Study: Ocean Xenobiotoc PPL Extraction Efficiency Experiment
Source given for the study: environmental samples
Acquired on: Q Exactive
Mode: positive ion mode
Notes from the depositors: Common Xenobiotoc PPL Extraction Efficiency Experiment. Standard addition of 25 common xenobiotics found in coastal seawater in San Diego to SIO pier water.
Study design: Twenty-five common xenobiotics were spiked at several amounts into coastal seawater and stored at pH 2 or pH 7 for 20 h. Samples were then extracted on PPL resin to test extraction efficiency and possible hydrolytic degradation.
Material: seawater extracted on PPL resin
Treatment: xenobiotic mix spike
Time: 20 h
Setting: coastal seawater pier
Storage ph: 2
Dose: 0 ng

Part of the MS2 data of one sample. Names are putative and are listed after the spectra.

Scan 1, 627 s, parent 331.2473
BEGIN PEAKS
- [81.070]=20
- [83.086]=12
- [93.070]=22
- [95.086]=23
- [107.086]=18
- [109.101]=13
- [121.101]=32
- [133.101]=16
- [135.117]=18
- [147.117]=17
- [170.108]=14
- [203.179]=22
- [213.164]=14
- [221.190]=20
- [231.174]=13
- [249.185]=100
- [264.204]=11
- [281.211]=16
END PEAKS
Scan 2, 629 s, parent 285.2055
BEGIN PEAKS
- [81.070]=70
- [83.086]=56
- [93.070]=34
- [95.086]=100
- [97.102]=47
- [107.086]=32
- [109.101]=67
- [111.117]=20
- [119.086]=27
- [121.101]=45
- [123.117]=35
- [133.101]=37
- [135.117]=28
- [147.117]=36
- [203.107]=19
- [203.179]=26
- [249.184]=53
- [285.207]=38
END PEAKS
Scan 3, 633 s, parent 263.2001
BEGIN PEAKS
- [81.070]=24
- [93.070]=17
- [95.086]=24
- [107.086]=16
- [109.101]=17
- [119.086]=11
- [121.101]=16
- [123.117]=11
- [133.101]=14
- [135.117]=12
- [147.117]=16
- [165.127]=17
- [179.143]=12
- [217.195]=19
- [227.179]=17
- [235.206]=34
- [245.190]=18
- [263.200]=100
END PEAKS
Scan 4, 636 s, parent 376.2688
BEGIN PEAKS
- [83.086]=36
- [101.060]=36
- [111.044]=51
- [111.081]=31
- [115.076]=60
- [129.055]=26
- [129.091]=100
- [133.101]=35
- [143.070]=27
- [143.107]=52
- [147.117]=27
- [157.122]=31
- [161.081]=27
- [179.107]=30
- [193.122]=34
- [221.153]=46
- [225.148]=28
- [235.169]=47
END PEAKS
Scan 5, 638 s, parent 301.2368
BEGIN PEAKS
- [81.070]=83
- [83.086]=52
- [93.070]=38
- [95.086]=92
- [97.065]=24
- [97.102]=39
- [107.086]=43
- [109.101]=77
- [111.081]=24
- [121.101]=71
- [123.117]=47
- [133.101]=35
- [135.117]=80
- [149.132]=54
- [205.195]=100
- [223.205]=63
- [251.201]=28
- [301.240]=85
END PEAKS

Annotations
1 (331.2473): Likely formula C18H34O5 ([M+H]+, ion C18H35O5+).
Possible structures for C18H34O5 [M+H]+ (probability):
  COC(=O)CCCCCCCC(O)CCCCCCC(=O)OC (in silico) (0.12)
  something else (0.88)
Fragment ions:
  m/z 249.185 C16H25O2+ (C2H10O3 lost)
  m/z 231.174 C16H23O+ (C2H12O4 lost)
  m/z 221.190 C15H25O+ (C3H10O4 lost)
  m/z 213.164 C16H21+ (C2H14O5 lost)
  m/z 203.179 C15H23+ (C3H12O5 lost)
  m/z 147.117 C11H15+ (C7H20O5 lost)
  m/z 135.117 C10H15+ (C8H20O5 lost)
  m/z 121.101 C9H13+
  m/z 109.101 C8H13+
  m/z 107.086 C8H11+
  m/z 95.086 C7H11+
  m/z 93.070 C7H9+
  m/z 83.086 C6H11+
  m/z 81.070 C6H9+
2 (285.2055): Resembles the [M+H]+ spectrum of Neodihydroprotolichesterinic acid (CC1C(=O)OC(CCCCCCCCCC(C)(C)C)C1C(=O)O, m/z 327.2530); the precursor differs by -C3H6. 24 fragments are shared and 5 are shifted. Ion C16H29O4+, neutral C16H28O4. The formula is firmer than the structure.
Fragment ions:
  m/z 285.207 precursor
  m/z 203.179 C15H23+ (CH6O4 lost)
  m/z 147.117 C11H15+ (C5H14O4 lost)
  m/z 135.117 C10H15+ (C6H14O4 lost)
  m/z 123.117 C9H15+ (C7H14O4 lost)
  m/z 121.101 C9H13+ (C7H16O4 lost)
  m/z 119.086 C9H11+ (C7H18O4 lost)
  m/z 111.117 C8H15+ (C8H14O4 lost)
  m/z 109.101 C8H13+ (C8H16O4 lost)
  m/z 107.086 C8H11+ (C8H18O4 lost)
  m/z 97.102 C7H13+ (C9H16O4 lost)
  m/z 95.086 C7H11+ (C9H18O4 lost)
  m/z 93.070 C7H9+ (C9H20O4 lost)
  m/z 83.086 C6H11+
  m/z 81.070 C6H9+
3 (263.2001): Ion formula C17H27O2+; adduct and structure open.
Fragment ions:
  m/z 263.200 precursor
  m/z 245.190 C17H25O+ (H2O lost)
  m/z 235.206 C16H27O+ (CO lost)
  m/z 227.179 C17H23+ (2 H2O lost)
  m/z 217.195 C16H25+ (CH2O2 lost)
  m/z 179.143 C12H19O+ (C5H8O lost)
  m/z 165.127 C11H17O+ (C6H10O lost)
  m/z 147.117 C11H15+ (C6H12O2 lost)
  m/z 135.117 C10H15+ (C7H12O2 lost)
  m/z 123.117 C9H15+ (C8H12O2 lost)
  m/z 121.101 C9H13+ (C8H14O2 lost)
  m/z 119.086 C9H11+ (C8H16O2 lost)
  m/z 109.101 C8H13+ (C9H14O2 lost)
  m/z 107.086 C8H11+ (C9H16O2 lost)
  m/z 95.086 C7H11+ (C10H16O2 lost)
  m/z 93.070 C7H9+ (C10H18O2 lost)
  m/z 81.070 C6H9+ (C11H18O2 lost)
4 (376.2688): Likely formula C19H34O6 ([M+NH4]+, ion C19H38NO6+). (p = 0.98).
Fragment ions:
  m/z 193.122 C12H17O2+ (C7H21NO4 lost)
  m/z 179.107 C11H15O2+ (C8H23NO4 lost)
  m/z 161.081 C7H13O4+
  m/z 157.122 C9H17O2+
  m/z 147.117 C11H15+
  m/z 143.107 C8H15O2+
  m/z 143.070 C7H11O3+
  m/z 129.091 C7H13O2+
  m/z 129.055 C6H9O3+
  m/z 115.076 C6H11O2+
  m/z 111.081 C7H11O+
  m/z 111.044 C6H7O2+
  m/z 101.060 C5H9O2+
  m/z 83.086 C6H11+
5 (301.2368): No annotation.
